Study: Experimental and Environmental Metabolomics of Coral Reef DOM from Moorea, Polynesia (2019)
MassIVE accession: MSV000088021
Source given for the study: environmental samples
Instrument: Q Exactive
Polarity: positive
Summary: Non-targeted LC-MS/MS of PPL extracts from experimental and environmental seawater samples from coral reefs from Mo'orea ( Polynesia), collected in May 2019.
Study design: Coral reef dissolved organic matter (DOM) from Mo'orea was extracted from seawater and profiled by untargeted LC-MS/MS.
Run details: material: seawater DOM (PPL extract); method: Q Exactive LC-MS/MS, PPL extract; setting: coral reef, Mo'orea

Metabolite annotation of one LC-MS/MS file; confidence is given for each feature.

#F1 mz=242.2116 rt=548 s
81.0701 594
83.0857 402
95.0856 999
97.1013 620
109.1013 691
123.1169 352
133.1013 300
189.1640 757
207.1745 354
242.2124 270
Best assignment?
Ion formula C14H28NO2+; adduct and structure open.
Annotated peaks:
81.0701 C6H9+
83.0857 C6H11+
95.0856 C7H11+
97.1013 C7H13+
109.1013 C8H13+
123.1169 C9H15+
133.1013 C10H13+
189.1640 C14H21+ loss of 2 H2O + NH3
207.1745 C14H23O+ loss of H2O + NH3
242.2124 C14H28NO2+ precursor

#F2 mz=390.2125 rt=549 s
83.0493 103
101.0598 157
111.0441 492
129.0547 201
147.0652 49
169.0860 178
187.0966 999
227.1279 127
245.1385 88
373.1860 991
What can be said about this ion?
Ion formula C18H32NO8+; adduct and structure open. Class: Carboxylic acids and derivatives.
Annotated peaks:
83.0493 C5H7O+
101.0598 C5H9O2+
111.0441 C6H7O2+
129.0547 C6H9O3+
147.0652 C6H11O4+
169.0860 C9H13O3+
187.0966 C9H15O4+
227.1279 C12H19O4+
245.1385 C12H21O5+
373.1860 C18H29O8+ loss of NH3

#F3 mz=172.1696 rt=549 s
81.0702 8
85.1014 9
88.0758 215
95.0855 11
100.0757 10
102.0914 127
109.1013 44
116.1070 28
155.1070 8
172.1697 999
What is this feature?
Ion C10H22NO+, likely [M+H]+ of C10H21NO; structure open.
Structure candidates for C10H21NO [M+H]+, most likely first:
Decanamide, CCCCCCCCCC(N)=O (0.20)
something else (0.80)
Annotated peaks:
85.1014 C6H13+ loss of C4H9NO
88.0758 C4H10NO+ loss of C6H12
95.0855 C7H11+ loss of C3H11NO
100.0757 C5H10NO+ loss of C5H12
102.0914 C5H12NO+ loss of C5H10
109.1013 C8H13+ loss of C2H9NO
116.1070 C6H14NO+ loss of C4H8
172.1697 C10H22NO+ precursor

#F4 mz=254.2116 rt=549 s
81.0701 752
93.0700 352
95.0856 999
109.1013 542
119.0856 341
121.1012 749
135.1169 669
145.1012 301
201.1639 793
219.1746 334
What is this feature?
Ion formula C15H28NO2+; adduct and structure open.
Annotated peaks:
81.0701 C6H9+
93.0700 C7H9+
95.0856 C7H11+
109.1013 C8H13+
119.0856 C9H11+
121.1012 C9H13+
135.1169 C10H15+
201.1639 C15H21+ loss of 2 H2O + NH3
219.1746 C15H23O+ loss of H2O + NH3

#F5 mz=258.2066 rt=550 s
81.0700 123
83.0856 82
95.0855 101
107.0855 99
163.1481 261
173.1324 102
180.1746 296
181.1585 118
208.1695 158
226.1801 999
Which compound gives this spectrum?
Ion formula C14H28NO3+; adduct and structure open. Class: Fatty Acyls.
Annotated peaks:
81.0700 C6H9+
83.0856 C6H11+
95.0855 C7H11+
107.0855 C8H11+
163.1481 C12H19+ loss of C2H9NO3
173.1324 C13H17+ loss of CH11NO3
180.1746 C12H22N+ loss of C2H6O3
181.1585 C12H21O+ loss of C2H7NO2
208.1695 C13H22NO+ loss of CH6O2
226.1801 C13H24NO2+ loss of CH4O

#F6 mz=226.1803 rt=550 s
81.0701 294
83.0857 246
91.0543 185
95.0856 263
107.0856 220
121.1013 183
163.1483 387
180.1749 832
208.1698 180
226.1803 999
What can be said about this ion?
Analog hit: Brassylic acid | O=C(O)CCCCCCCCCCCC(=O)O | [M+H-H2O]+ | delta -0.9840 | +HN -O. Ion formula C13H24NO2+. Likely change: O replaced by NH (such as acid to amide). The formula is firmer than the structure. Possibly an in-source product of F5.
Annotated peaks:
81.0701 C6H9+
83.0857 C6H11+
91.0543 C7H7+
95.0856 C7H11+
107.0856 C8H11+
121.1013 C9H13+
163.1483 C12H19+ loss of CH5NO2
180.1749 C12H22N+ loss of CH2O2
208.1698 C13H22NO+ loss of H2O
226.1803 C13H24NO2+ precursor

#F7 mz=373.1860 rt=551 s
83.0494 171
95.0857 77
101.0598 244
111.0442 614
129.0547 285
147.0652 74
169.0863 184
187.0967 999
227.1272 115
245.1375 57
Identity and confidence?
Ion formula C18H29O8+; adduct and structure open.
Annotated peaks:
83.0494 C5H7O+
95.0857 C7H11+
101.0598 C5H9O2+
111.0442 C6H7O2+
129.0547 C6H9O3+
147.0652 C6H11O4+
169.0863 C9H13O3+
187.0967 C9H15O4+
227.1272 C12H19O4+

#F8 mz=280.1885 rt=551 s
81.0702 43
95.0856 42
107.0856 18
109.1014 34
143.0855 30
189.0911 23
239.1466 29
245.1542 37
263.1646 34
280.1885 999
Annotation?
Ion formula C14H27NNaO3+; adduct and structure open. This ion alone may not settle the call.
Annotated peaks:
81.0702 C6H9+
95.0856 C7H11+
107.0856 C8H11+
109.1014 C8H13+
143.0855 C11H11+
280.1885 C14H27NNaO3+ precursor

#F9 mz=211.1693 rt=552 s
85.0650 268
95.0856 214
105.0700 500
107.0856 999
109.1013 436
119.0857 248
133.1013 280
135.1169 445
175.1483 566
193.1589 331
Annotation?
Ion C13H23O2+, likely [M+H]+ of C13H22O2; structure open.
Annotated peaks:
85.0650 C5H9O+
95.0856 C7H11+
105.0700 C8H9+
107.0856 C8H11+
109.1013 C8H13+
133.1013 C10H13+ loss of C3H10O2
135.1169 C10H15+ loss of C3H8O2
175.1483 C13H19+ loss of 2 H2O
193.1589 C13H21O+ loss of H2O

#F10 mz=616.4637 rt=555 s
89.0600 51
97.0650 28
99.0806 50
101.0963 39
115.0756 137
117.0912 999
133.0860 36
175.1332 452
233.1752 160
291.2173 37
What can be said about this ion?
PPG (10), CC(O)COC(C)COC(C)COC(C)COC(C)COC(C)COC(C)COC(C)COC(C)COC(C)CO or a close isomer (C30H62O11, [M+NH4]+). Class: Organooxygen compounds.
Structure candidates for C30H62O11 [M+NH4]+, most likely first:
PPG (10), CC(O)COC(C)COC(C)COC(C)COC(C)COC(C)COC(C)COC(C)COC(C)COC(C)CO (0.48)
CC(O)COC(C)COC(C)COC(C)COC(C)COCC(C)OCC(C)OCC(C)OCC(C)OCC(C)O (0.10)
something else (0.42)
Annotated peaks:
89.0600 C4H9O2+
99.0806 C6H11O+
115.0756 C6H11O2+
117.0912 C6H13O2+
175.1332 C9H19O3+
233.1752 C12H25O4+

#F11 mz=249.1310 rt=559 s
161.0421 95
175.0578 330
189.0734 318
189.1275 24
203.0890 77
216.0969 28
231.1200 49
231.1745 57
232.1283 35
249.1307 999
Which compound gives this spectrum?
Ion formula C15H21OS+; adduct and structure open.
Annotated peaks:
161.0421 C10H9S+ loss of C5H12O
175.0578 C11H11S+ loss of C4H10O
189.0734 C12H13S+ loss of C3H8O
189.1275 C13H17O+ loss of C2H4S
203.0890 C13H15S+ loss of C2H6O
231.1200 C15H19S+ loss of H2O
232.1283 C15H20S+•
249.1307 C15H21OS+ precursor

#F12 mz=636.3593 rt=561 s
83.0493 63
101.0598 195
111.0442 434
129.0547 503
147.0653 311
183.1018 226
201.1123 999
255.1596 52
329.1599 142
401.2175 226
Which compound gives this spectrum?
Ion C30H54NO13+, likely [M+NH4]+ of C30H50O13; structure open.
Structure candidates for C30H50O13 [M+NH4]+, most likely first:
O=C(O)CCCCC(=O)OCCCCOC(=O)CCCCC(=O)OCCCCOC(=O)CCCCC(=O)OCCCCO (in silico) (0.19)
something else (0.81)
Annotated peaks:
83.0493 C5H7O+
101.0598 C5H9O2+
111.0442 C6H7O2+
129.0547 C6H9O3+
147.0653 C6H11O4+
183.1018 C10H15O3+
201.1123 C10H17O4+
255.1596 C14H23O4+
329.1599 C16H25O7+
401.2175 C20H33O8+

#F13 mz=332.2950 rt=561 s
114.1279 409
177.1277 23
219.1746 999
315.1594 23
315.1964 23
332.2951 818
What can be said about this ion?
Ion formula C22H38NO+; adduct and structure open.
Annotated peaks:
114.1279 C7H16N+
219.1746 C15H23O+
332.2951 C22H38NO+ precursor

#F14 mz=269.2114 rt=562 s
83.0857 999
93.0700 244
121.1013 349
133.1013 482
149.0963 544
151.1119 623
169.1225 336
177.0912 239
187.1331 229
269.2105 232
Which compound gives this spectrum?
Ion formula C16H29O3+; adduct and structure open.
Annotated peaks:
83.0857 C6H11+
93.0700 C7H9+
121.1013 C9H13+
133.1013 C10H13+
151.1119 C10H15O+
169.1225 C10H17O2+
187.1331 C10H19O3+ loss of C6H10
269.2105 C16H29O3+ precursor

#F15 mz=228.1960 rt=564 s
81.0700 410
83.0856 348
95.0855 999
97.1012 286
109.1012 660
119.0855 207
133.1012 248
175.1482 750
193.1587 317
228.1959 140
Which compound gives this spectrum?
Ion formula C13H26NO2+; adduct and structure open. Class: Fatty Acyls.
Annotated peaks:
81.0700 C6H9+
83.0856 C6H11+
95.0855 C7H11+
97.1012 C7H13+
109.1012 C8H13+
119.0855 C9H11+
133.1012 C10H13+ loss of C3H13NO2
175.1482 C13H19+ loss of 2 H2O + NH3
193.1587 C13H21O+ loss of H2O + NH3
228.1959 C13H26NO2+ precursor

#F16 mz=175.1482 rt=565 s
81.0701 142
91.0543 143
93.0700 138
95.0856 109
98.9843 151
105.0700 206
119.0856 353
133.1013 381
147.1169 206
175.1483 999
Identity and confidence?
Ion formula C13H19+; adduct and structure open. Possibly formed in the source.
Annotated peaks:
81.0701 C6H9+ loss of C7H10
91.0543 C7H7+ loss of C6H12
93.0700 C7H9+ loss of C6H10
95.0856 C7H11+ loss of C6H8
105.0700 C8H9+ loss of C5H10
119.0856 C9H11+ loss of C4H8
133.1013 C10H13+ loss of C3H6
147.1169 C11H15+ loss of C2H4
175.1483 C13H19+ precursor

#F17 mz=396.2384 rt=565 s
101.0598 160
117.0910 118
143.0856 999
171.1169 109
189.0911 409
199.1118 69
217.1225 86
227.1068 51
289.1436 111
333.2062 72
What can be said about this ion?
Ion C21H34NO6+, likely [M+NH4]+ of C21H30O6; structure open.
Annotated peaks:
101.0598 C5H9O2+
117.0910 C6H13O2+
143.0856 C11H11+
171.1169 C13H15+
189.0911 C12H13O2+
199.1118 C14H15O+
217.1225 C14H17O2+
333.2062 C20H29O4+ loss of CH5NO2

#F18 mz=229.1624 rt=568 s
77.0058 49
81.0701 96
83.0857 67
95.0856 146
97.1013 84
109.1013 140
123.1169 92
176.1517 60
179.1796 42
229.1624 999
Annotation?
Ion C13H25OS+, likely [M+H]+ of C13H24OS; structure open.
Annotated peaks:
77.0058 C2H5OS+
81.0701 C6H9+
83.0857 C6H11+
95.0856 C7H11+
97.1013 C7H13+
109.1013 C8H13+
123.1169 C9H15+
179.1796 C13H23+ loss of H2OS
229.1624 C13H25OS+ precursor

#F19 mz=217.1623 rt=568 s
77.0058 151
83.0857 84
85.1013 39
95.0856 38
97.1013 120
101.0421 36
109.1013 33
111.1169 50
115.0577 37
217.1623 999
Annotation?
Ion C12H25OS+, likely [M+H]+ of C12H24OS; structure open.
Annotated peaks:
77.0058 C2H5OS+
83.0857 C6H11+
85.1013 C6H13+
95.0856 C7H11+
97.1013 C7H13+
101.0421 C5H9S+
109.1013 C8H13+
111.1169 C8H15+
115.0577 C6H11S+
217.1623 C12H25OS+ precursor

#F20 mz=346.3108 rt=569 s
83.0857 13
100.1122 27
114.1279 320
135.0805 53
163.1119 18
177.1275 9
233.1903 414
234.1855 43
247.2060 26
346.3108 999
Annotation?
Ion C23H40NO+, likely [M+H]+ of C23H39NO; structure open.
Annotated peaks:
100.1122 C6H14N+
114.1279 C7H16N+
135.0805 C9H11O+
163.1119 C11H15O+
233.1903 C16H25O+
234.1855 C15H24NO+
247.2060 C17H27O+ loss of C6H13N
346.3108 C23H40NO+ precursor
